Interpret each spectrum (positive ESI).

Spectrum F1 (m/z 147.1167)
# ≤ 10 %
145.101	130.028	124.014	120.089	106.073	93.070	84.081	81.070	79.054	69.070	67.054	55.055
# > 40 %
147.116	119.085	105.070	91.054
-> The ion is C11H15+. Estimated probability 1.00. RT = 4.0 min

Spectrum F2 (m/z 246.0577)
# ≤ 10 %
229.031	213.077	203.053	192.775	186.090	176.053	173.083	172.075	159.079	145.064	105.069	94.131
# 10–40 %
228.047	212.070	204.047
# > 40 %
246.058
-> Fragment formulas: 228.047 C13H10NOS+, 212.070 C13H10NO2+, 204.047 C11H10NOS+, 159.079 C11H11O+. C13H12NO2S+; most likely C13H11NO2S as [M+H]+. No structure assigned. Estimated probability 0.99. RT = 3.9 min

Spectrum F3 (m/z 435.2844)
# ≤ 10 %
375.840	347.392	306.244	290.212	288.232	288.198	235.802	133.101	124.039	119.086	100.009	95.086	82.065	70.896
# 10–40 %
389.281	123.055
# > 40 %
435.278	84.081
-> Peaks explained: 389.281 C23H37N2O3+, 123.055 C6H7N2O+, 84.081 C5H10N+. The ion is C24H39N2O5+. Estimated probability 0.97. RT = 3.8 min

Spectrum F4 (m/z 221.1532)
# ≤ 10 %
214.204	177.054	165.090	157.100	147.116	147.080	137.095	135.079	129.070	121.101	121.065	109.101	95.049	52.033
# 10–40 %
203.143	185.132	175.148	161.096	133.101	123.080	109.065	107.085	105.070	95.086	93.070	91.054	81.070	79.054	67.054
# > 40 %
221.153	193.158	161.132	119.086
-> Peaks explained: 193.158 C13H21O+, 175.148 C13H19+, 161.132 C12H17+, 119.086 C9H11+. The ion is C14H21O2+. Estimated probability 1.00. RT = 3.8 min

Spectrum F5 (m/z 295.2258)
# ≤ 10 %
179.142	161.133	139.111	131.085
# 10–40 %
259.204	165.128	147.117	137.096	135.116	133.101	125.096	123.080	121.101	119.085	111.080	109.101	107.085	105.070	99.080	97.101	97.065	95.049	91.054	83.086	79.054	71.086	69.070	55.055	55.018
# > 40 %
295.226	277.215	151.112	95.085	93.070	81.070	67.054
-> The ion is C18H31O3+. Estimated probability 1.00. RT = 4.1 min

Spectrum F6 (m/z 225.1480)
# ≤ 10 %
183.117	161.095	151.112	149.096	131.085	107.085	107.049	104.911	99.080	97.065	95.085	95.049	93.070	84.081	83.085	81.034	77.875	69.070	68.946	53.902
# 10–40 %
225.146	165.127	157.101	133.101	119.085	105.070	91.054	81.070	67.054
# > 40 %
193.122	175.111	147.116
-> C13H21O3+; most likely C13H20O3 as [M+H]+. No structure assigned. Estimated probability 0.75. RT = 4.0 min.
Candidates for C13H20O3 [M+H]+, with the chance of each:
  0.07 Methyl jasmonate, CCC=CCC1C(=O)CCC1CC(=O)OC
  0.07 methyl 7-(5-oxocyclopenten-1-yl)heptanoate, COC(=O)CCCCCCC1=CCCC1=O
  0.86 not listed

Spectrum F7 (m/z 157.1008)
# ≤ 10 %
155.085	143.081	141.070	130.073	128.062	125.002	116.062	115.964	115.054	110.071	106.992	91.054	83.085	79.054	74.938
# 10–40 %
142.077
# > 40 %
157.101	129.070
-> The ion is C12H13+. Estimated probability 1.00. RT = 4.0 min

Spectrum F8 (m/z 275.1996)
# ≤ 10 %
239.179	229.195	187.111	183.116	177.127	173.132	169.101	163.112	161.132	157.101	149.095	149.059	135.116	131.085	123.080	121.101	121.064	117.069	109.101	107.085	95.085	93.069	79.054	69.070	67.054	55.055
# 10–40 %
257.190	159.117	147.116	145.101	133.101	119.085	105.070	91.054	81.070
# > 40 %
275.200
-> The ion is C18H27O2+. Estimated probability 1.00. RT = 3.9 min

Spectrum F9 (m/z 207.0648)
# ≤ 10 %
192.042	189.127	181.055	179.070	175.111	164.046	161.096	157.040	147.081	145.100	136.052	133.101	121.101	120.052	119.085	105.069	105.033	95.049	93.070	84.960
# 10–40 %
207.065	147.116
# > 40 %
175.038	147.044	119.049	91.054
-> Putatively Sinapic acid (C11H12O5, [M+H-H2O]+): c1c(C=CC(=O)O)cc(OC)c(O)c1OC. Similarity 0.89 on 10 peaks. RT = 3.9 min

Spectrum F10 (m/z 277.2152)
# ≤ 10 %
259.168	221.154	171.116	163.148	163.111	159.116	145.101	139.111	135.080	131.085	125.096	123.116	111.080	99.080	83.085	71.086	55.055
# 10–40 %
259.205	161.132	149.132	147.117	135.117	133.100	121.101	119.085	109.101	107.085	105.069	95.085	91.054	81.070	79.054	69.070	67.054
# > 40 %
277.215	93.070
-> Assigned ions: 135.117 C10H15+, 121.101 C9H13+, 107.085 C8H11+, 95.085 C7H11+, 93.070 C7H9+, 81.070 C6H9+. The ion is C18H29O2+. Estimated probability 1.00. RT = 3.8 min

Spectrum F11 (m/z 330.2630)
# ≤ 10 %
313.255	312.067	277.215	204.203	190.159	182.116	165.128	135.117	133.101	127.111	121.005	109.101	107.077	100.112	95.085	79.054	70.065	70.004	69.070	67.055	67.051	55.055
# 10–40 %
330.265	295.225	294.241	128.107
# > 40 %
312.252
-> The ion is C18H36NO4+. Estimated probability 1.00. RT = 3.9 min

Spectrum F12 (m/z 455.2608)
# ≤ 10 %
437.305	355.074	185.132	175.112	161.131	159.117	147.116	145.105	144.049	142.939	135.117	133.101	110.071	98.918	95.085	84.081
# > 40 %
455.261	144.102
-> No annotation. RT = 4.0 min

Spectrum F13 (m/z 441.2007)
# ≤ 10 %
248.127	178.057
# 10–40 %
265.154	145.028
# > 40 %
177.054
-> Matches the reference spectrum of Diferuloyl putrescine. Formula C24H28N2O6, ion [M+H]+, structure c1(OC)cc(C=CC(=O)NCCCCNC(=O)C=Cc2ccc(O)c(OC)c2)ccc1O. RT = 3.8 min

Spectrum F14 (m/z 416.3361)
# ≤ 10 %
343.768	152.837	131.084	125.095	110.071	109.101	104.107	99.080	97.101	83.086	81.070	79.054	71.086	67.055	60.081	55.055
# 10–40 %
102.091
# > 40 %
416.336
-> Fragment formulas: 104.107 C5H14NO+, 102.091 C5H12NO+, 71.086 C5H11+. Tentative composition C23H46NO5+. Estimated probability 0.85. RT = 4.0 min

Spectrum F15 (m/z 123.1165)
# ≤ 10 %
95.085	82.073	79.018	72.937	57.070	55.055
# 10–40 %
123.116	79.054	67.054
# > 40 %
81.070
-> The ion is C9H15+. Estimated probability 1.00. RT = 4.0 min

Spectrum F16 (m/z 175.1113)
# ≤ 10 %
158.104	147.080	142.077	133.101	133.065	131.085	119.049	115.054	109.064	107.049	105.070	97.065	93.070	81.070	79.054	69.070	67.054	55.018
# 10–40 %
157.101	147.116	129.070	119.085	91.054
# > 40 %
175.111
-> Fragments: 157.101 C12H13+, 147.116 C11H15+, 129.070 C10H9+, 119.085 C9H11+, 105.070 C8H9+, 91.054 C7H7+. The ion is C12H15O+. Estimated probability 1.00. RT = 4.0 min

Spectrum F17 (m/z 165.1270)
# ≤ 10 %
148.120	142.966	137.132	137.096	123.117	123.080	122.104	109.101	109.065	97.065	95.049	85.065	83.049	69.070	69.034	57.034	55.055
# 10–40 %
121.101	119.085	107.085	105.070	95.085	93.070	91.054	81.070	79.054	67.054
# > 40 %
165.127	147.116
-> The ion is C11H17O+. Estimated probability 1.00. RT = 4.0 min

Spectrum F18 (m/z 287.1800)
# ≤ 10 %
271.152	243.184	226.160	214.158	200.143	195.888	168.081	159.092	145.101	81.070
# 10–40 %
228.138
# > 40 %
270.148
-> Unknown. RT = 3.9 min

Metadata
Organism: Mus musculus
Instrument: Q Exactive
Sample metadata: material: stool; treatment: BBS (control); strain: C57BL/6N; time: necropsy; extract: methanol-water (1:1); sleep: sleep deprivation; method: C18 reverse phase, positive mode, Q Exactive; latitude and longitude as deposited: 42.06 N, 87.67 W
Study: ONR Primary - Stool
Accession: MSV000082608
